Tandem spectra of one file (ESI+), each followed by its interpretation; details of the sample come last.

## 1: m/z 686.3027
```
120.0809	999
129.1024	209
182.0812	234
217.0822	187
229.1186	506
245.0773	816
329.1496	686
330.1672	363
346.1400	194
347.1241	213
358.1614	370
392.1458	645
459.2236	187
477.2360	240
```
Ion C33H44N5O11+, likely [M+H]+ of C33H43N5O11; structure open. Retention time: 2.9 min.
Peak formulas, by exact mass: m/z 129.1024 C6H13N2O+; m/z 182.0812 C9H12NO3+; m/z 217.0822 C8H13N2O5+; m/z 229.1186 C10H17N2O4+; m/z 245.0773 C9H13N2O6+; m/z 329.1496 C18H21N2O4+; m/z 330.1672 C14H24N3O6+; m/z 346.1400 C17H20N3O5+; m/z 347.1241 C17H19N2O6+; m/z 358.1614 C15H24N3O7+; m/z 392.1458 C18H22N3O7+

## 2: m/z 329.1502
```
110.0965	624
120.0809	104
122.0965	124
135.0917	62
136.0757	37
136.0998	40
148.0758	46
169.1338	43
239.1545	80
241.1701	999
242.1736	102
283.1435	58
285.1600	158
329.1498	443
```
Ion C18H21N2O4+, likely [M+H]+ of C18H20N2O4; structure open. Retention time: 3.0 min.
Peak formulas, by exact mass: m/z 110.0965 C7H12N+; m/z 122.0965 C8H12N+; m/z 135.0917 C8H11N2+ (loss of C10H10O4); m/z 148.0758 C9H10NO+ (loss of C9H11NO3); m/z 239.1545 C16H19N2+ (loss of C2H2O4); m/z 241.1701 C16H21N2+ (loss of C2O4); m/z 283.1435 C17H19N2O2+ (loss of CH2O2); m/z 285.1600 C17H21N2O2+ (loss of CO2); m/z 329.1498 C18H21N2O4+ (precursor)

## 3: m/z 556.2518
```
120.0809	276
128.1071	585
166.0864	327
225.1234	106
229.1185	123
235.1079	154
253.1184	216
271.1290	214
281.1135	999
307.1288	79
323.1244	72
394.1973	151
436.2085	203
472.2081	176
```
Ion C25H38N3O11+, likely [M+H]+ of C25H37N3O11; structure open. Retention time: 3.0 min.
Peak formulas, by exact mass: m/z 128.1071 C7H14NO+; m/z 166.0864 C9H12NO2+; m/z 225.1234 C11H17N2O3+; m/z 229.1185 C10H17N2O4+; m/z 235.1079 C12H15N2O3+; m/z 253.1184 C12H17N2O4+; m/z 271.1290 C12H19N2O5+; m/z 281.1135 C13H17N2O5+; m/z 307.1288 C15H19N2O5+; m/z 323.1244 C15H19N2O6+; m/z 394.1973 C19H28N3O6+ (loss of C6H10O5); m/z 436.2085 C21H30N3O7+ (loss of C4H8O4); m/z 472.2081 C24H30N3O7+ (loss of CH8O4)

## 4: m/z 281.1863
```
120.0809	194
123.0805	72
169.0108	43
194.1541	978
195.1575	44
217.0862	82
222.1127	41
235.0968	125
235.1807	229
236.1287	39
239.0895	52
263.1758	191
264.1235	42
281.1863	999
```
The ion is C15H25N2O3+. Retention time: 3.1 min.
Peak formulas, by exact mass: m/z 123.0805 C8H11O+ (loss of C7H14N2O2); m/z 194.1541 C12H20NO+ (loss of C3H5NO2); m/z 222.1127 C12H16NO3+ (loss of C3H9N); m/z 235.1807 C14H23N2O+ (loss of CH2O2); m/z 263.1758 C15H23N2O2+ (loss of H2O); m/z 281.1863 C15H25N2O3+ (precursor)

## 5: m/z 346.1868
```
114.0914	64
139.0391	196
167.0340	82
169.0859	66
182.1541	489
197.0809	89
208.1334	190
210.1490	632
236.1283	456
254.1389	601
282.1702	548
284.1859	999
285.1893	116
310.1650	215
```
The ion is C16H28NO7+. Retention time: 3.1 min.
Peak formulas, by exact mass: m/z 114.0914 C6H12NO+; m/z 139.0391 C7H7O3+; m/z 167.0340 C8H7O4+ (loss of C8H21NO3); m/z 169.0859 C9H13O3+ (loss of C7H15NO4); m/z 182.1541 C11H20NO+ (loss of C5H8O6); m/z 197.0809 C10H13O4+ (loss of C6H15NO3); m/z 208.1334 C12H18NO2+ (loss of C4H10O5); m/z 210.1490 C12H20NO2+ (loss of C4H8O5); m/z 236.1283 C13H18NO3+ (loss of C3H10O4); m/z 254.1389 C13H20NO4+ (loss of C3H8O3); m/z 282.1702 C15H24NO4+ (loss of CH2O2 + H2O); m/z 284.1859 C15H26NO4+ (loss of CH2O3); m/z 310.1650 C16H24NO5+ (loss of 2 H2O)

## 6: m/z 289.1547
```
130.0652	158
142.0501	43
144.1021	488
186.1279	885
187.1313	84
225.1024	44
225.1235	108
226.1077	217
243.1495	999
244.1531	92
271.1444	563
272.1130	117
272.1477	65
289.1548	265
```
Ion C16H21N2O3+, likely [M+H]+ of C16H20N2O3; structure open. Likely class: Carboxylic acids and derivatives. Retention time: 3.2 min.
Peak formulas, by exact mass: m/z 130.0652 C9H8N+ (loss of C7H13NO3); m/z 142.0501 C6H8NO3+ (loss of C10H13N); m/z 144.1021 C7H14NO2+ (loss of C9H7NO); m/z 186.1279 C13H16N+ (loss of C3H5NO3); m/z 225.1024 C14H13N2O+ (loss of C2H8O2); m/z 225.1235 C11H17N2O3+ (loss of C5H4); m/z 243.1495 C15H19N2O+ (loss of CH2O2); m/z 271.1444 C16H19N2O2+ (loss of H2O); m/z 289.1548 C16H21N2O3+ (precursor)

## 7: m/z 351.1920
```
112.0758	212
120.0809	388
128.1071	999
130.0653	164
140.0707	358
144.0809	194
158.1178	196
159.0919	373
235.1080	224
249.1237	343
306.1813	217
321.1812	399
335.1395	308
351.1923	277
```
Tentative composition C18H27N2O5+. Retention time: 3.2 min.
Peak formulas, by exact mass: m/z 112.0758 C6H10NO+; m/z 128.1071 C7H14NO+; m/z 130.0653 C9H8N+; m/z 140.0707 C7H10NO2+; m/z 144.0809 C10H10N+; m/z 158.1178 C8H16NO2+ (loss of C10H11NO3); m/z 159.0919 C10H11N2+ (loss of C8H16O5); m/z 235.1080 C12H15N2O3+ (loss of C6H12O2); m/z 249.1237 C13H17N2O3+ (loss of C5H10O2); m/z 321.1812 C17H25N2O4+ (loss of CH2O); m/z 351.1923 C18H27N2O5+ (precursor)

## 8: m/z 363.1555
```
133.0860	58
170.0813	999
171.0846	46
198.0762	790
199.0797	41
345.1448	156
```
Ion C18H23N2O6+, likely [M+H]+ of C18H22N2O6; structure open. Likely class: Carboxylic acids and derivatives. Retention time: 3.3 min.
Candidates for C18H22N2O6 [M+H]+, with the chance of each: O=C(O)CCC(=O)N1CCCC1C(=O)NC(Cc1ccccc1)C(=O)O (in silico) 0.19; not listed 0.81
Peak formulas, by exact mass: m/z 133.0860 C6H13O3+; m/z 170.0813 C8H12NO3+ (loss of C10H11NO3); m/z 198.0762 C9H12NO4+ (loss of C9H11NO2); m/z 345.1448 C18H21N2O5+ (loss of H2O)

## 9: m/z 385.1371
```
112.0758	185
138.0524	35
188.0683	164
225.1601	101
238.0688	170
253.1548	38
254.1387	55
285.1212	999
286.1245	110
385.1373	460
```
Ion C18H22N2NaO6+, likely [M+Na]+ of C18H22N2O6; structure open. Likely class: Carboxylic acids and derivatives. Retention time: 3.3 min.
Candidates for C18H22N2O6 [M+Na]+, with the chance of each: O=C(O)CCC(=O)N1CCCC1C(=O)NC(Cc1ccccc1)C(=O)O (in silico) 0.17; not listed 0.83
Peak formulas, by exact mass: m/z 112.0758 C6H10NO+; m/z 188.0683 C9H11NNaO2+ (loss of C9H11NO4); m/z 238.0688 C9H13NNaO5+ (loss of C9H9NO); m/z 254.1387 C13H20NO4+ (loss of C5H2NNaO2); m/z 285.1212 C14H18N2NaO3+ (loss of C4H4O3); m/z 385.1373 C18H22N2NaO6+ (precursor)

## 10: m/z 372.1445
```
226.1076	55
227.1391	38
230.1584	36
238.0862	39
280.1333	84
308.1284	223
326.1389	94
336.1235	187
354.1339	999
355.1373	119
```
Ion C20H22NO6+, likely [M+H]+ of C20H21NO6; structure open. Retention time: 3.4 min.
Peak formulas, by exact mass: m/z 226.1076 C11H16NO4+ (loss of C9H6O2); m/z 280.1333 C18H18NO2+ (loss of C2H4O4); m/z 308.1284 C19H18NO3+ (loss of CH2O2 + H2O); m/z 326.1389 C19H20NO4+ (loss of CH2O2); m/z 336.1235 C20H18NO4+ (loss of 2 H2O); m/z 354.1339 C20H20NO5+ (loss of H2O)

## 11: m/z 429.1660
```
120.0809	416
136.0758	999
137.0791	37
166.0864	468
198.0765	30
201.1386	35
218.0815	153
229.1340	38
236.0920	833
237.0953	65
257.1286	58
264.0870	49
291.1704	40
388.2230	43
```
Ion C22H25N2O7+, likely [M+H]+ of C22H24N2O7; structure open. Likely class: Carboxylic acids and derivatives. Retention time: 3.5 min.
Candidates for C22H24N2O7 [M+H]+, with the chance of each: O=C(O)CCC(=O)NC(Cc1ccc(O)cc1)C(=O)NC(Cc1ccccc1)C(=O)O (in silico) 0.24; not listed 0.76
Peak formulas, by exact mass: m/z 136.0758 C8H10NO+; m/z 166.0864 C9H12NO2+; m/z 218.0815 C12H12NO3+; m/z 236.0920 C12H14NO4+ (loss of C10H11NO3); m/z 257.1286 C15H17N2O2+ (loss of C7H8O5); m/z 264.0870 C13H14NO5+ (loss of C9H11NO2)

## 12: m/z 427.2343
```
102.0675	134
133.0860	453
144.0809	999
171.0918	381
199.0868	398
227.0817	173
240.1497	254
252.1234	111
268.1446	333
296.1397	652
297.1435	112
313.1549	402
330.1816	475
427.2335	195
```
Ion C23H31N4O4+, likely [M+H]+ of C23H30N4O4; structure open. Likely class: Carboxylic acids and derivatives. Retention time: 3.5 min.
Peak formulas, by exact mass: m/z 144.0809 C10H10N+; m/z 171.0918 C11H11N2+; m/z 199.0868 C12H11N2O+; m/z 227.0817 C13H11N2O2+; m/z 240.1497 C15H18N3+ (loss of C8H13NO4); m/z 252.1234 C13H18NO4+ (loss of C10H13N3); m/z 268.1446 C16H18N3O+ (loss of C7H13NO3); m/z 296.1397 C17H18N3O2+ (loss of C6H13NO2); m/z 313.1549 C18H21N2O3+ (loss of C5H10N2O); m/z 330.1816 C18H24N3O3+ (loss of C5H7NO); m/z 427.2335 C23H31N4O4+ (precursor)

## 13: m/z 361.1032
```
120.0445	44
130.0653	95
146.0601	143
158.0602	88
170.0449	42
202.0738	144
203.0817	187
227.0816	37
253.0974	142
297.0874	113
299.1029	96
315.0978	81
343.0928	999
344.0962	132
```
Ion C17H17N2O7+, likely [M+H]+ of C17H16N2O7; structure open. Retention time: 3.5 min.
Peak formulas, by exact mass: m/z 120.0445 C7H6NO+; m/z 130.0653 C9H8N+; m/z 146.0601 C9H8NO+; m/z 158.0602 C10H8NO+; m/z 170.0449 C7H8NO4+ (loss of C10H9NO3); m/z 202.0738 C11H10N2O2+•; m/z 203.0817 C11H11N2O2+ (loss of C6H6O5); m/z 253.0974 C15H13N2O2+ (loss of C2H4O5); m/z 297.0874 C16H13N2O4+ (loss of CH2O2 + H2O); m/z 299.1029 C16H15N2O4+ (loss of CH2O3); m/z 315.0978 C16H15N2O5+ (loss of CH2O2); m/z 343.0928 C17H15N2O6+ (loss of H2O)

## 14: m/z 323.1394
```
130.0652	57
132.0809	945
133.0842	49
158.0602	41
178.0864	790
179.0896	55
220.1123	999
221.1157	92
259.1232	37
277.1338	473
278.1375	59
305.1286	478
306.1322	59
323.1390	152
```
Ion C19H19N2O3+, likely [M+H]+ of C19H18N2O3; structure open. Retention time: 3.5 min.
Candidates for C19H18N2O3 [M+H]+, with the chance of each: O=C(CNC(Cc1ccccc1)C(=O)O)c1c[nH]c2ccccc12 (in silico) 0.19; not listed 0.81
Peak formulas, by exact mass: m/z 130.0652 C9H8N+ (loss of C10H11NO3); m/z 132.0809 C9H10N+ (loss of C10H9NO3); m/z 158.0602 C10H8NO+ (loss of C9H11NO2); m/z 178.0864 C10H12NO2+ (loss of C9H7NO); m/z 220.1123 C16H14N+ (loss of C3H5NO3); m/z 277.1338 C18H17N2O+ (loss of CH2O2); m/z 305.1286 C19H17N2O2+ (loss of H2O); m/z 323.1390 C19H19N2O3+ (precursor)

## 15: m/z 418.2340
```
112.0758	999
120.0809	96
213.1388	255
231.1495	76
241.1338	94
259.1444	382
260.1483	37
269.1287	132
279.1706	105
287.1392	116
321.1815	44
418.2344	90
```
Ion C22H32N3O5+, likely [M+H]+ of C22H31N3O5; structure open. Likely class: Carboxylic acids and derivatives. Retention time: 3.6 min.
Peak formulas, by exact mass: m/z 112.0758 C6H10NO+; m/z 213.1388 C14H17N2+; m/z 231.1495 C14H19N2O+ (loss of C8H13NO4); m/z 241.1338 C15H17N2O+ (loss of C7H15NO4); m/z 259.1444 C15H19N2O2+ (loss of C7H13NO3); m/z 269.1287 C16H17N2O2+ (loss of C6H15NO3); m/z 279.1706 C15H23N2O3+ (loss of C7H9NO2); m/z 287.1392 C16H19N2O3+ (loss of C6H13NO2); m/z 321.1815 C17H25N2O4+ (loss of C5H7NO); m/z 418.2344 C22H32N3O5+ (precursor)

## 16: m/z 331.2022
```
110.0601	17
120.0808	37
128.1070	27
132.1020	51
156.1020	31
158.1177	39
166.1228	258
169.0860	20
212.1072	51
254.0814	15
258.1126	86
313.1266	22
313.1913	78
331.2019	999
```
Tentative composition C19H27N2O3+. Retention time: 3.7 min.
Peak formulas, by exact mass: m/z 110.0601 C6H8NO+; m/z 128.1070 C7H14NO+; m/z 132.1020 C6H14NO2+ (loss of C13H13NO); m/z 156.1020 C8H14NO2+ (loss of C11H13NO); m/z 158.1177 C8H16NO2+ (loss of C11H11NO); m/z 166.1228 C10H16NO+ (loss of C9H11NO2); m/z 169.0860 C9H13O3+ (loss of C10H14N2); m/z 212.1072 C14H14NO+ (loss of C5H13NO2); m/z 258.1126 C15H16NO3+ (loss of C4H11N); m/z 313.1913 C19H25N2O2+ (loss of H2O); m/z 331.2019 C19H27N2O3+ (precursor)

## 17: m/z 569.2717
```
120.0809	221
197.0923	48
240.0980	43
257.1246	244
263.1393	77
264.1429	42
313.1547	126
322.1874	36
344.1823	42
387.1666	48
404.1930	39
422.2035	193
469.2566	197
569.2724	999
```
Ion C28H37N6O7+, likely [M+H]+ of C28H36N6O7; structure open. Likely class: Polypeptides. Retention time: 3.7 min.
Peak formulas, by exact mass: m/z 197.0923 C9H13N2O3+; m/z 240.0980 C10H14N3O4+; m/z 257.1246 C10H17N4O4+; m/z 263.1393 C14H19N2O3+; m/z 313.1547 C18H21N2O3+; m/z 344.1823 C15H26N3O6+; m/z 387.1666 C19H23N4O5+ (loss of C9H14N2O2); m/z 404.1930 C19H26N5O5+ (loss of C9H11NO2); m/z 422.2035 C19H28N5O6+ (loss of C9H9NO); m/z 469.2566 C24H33N6O4+ (loss of C4H4O3); m/z 569.2724 C28H37N6O7+ (precursor)

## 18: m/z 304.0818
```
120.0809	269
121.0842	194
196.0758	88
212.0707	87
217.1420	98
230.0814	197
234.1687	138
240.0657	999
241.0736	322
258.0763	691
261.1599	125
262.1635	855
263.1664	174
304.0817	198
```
Ion C15H14NO6+, likely [M+H]+ of C15H13NO6; structure open. Retention time: 3.8 min.
Peak formulas, by exact mass: m/z 196.0758 C13H10NO+ (loss of C2H4O5); m/z 212.0707 C13H10NO2+ (loss of C2H4O4); m/z 230.0814 C13H12NO3+ (loss of C2H2O3); m/z 240.0657 C14H10NO3+ (loss of CH2O2 + H2O); m/z 241.0736 C14H11NO3+•; m/z 258.0763 C14H12NO4+ (loss of CH2O2); m/z 304.0817 C15H14NO6+ (precursor)

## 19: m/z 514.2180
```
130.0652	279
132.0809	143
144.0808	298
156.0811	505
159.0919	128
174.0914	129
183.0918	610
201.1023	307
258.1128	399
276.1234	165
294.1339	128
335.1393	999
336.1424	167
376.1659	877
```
Ion C26H32N3O8+, likely [M+H]+ of C26H31N3O8; structure open. Likely class: Carboxylic acids and derivatives. Retention time: 3.8 min.
Peak formulas, by exact mass: m/z 130.0652 C9H8N+; m/z 132.0809 C9H10N+; m/z 144.0808 C10H10N+; m/z 156.0811 C11H10N+; m/z 159.0919 C10H11N2+; m/z 174.0914 C11H12NO+; m/z 183.0918 C12H11N2+; m/z 201.1023 C12H13N2O+; m/z 258.1128 C15H16NO3+; m/z 276.1234 C15H18NO4+; m/z 294.1339 C15H20NO5+; m/z 335.1393 C20H19N2O3+ (loss of C6H13NO5); m/z 376.1659 C22H22N3O3+ (loss of C4H10O5)

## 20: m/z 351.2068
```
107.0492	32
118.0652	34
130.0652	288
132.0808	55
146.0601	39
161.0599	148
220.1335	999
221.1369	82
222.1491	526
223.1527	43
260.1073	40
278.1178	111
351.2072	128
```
Ion C22H27N2O2+, likely [M+H]+ of C22H26N2O2; structure open. Retention time: 3.9 min.
Peak formulas, by exact mass: m/z 130.0652 C9H8N+; m/z 132.0808 C9H10N+; m/z 161.0599 C10H9O2+ (loss of C12H18N2); m/z 220.1335 C13H18NO2+ (loss of C9H9N); m/z 222.1491 C13H20NO2+ (loss of C9H7N); m/z 278.1178 C18H16NO2+ (loss of C4H11N); m/z 351.2072 C22H27N2O2+ (precursor)

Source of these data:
Organism or sample type: Lysinibacillus sp. YR326
MS platform: Q Exactive
Study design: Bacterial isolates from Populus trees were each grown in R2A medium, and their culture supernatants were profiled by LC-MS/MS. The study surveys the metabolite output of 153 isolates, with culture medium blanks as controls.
Run details: extract: methanol-water (1:1); method: C18 reverse phase, positive mode, Q Exactive; material: culture supernatant; medium: R2A; strain: Lysinibacillus sp. YR326
Study: Populus trees 153 microbial isolates
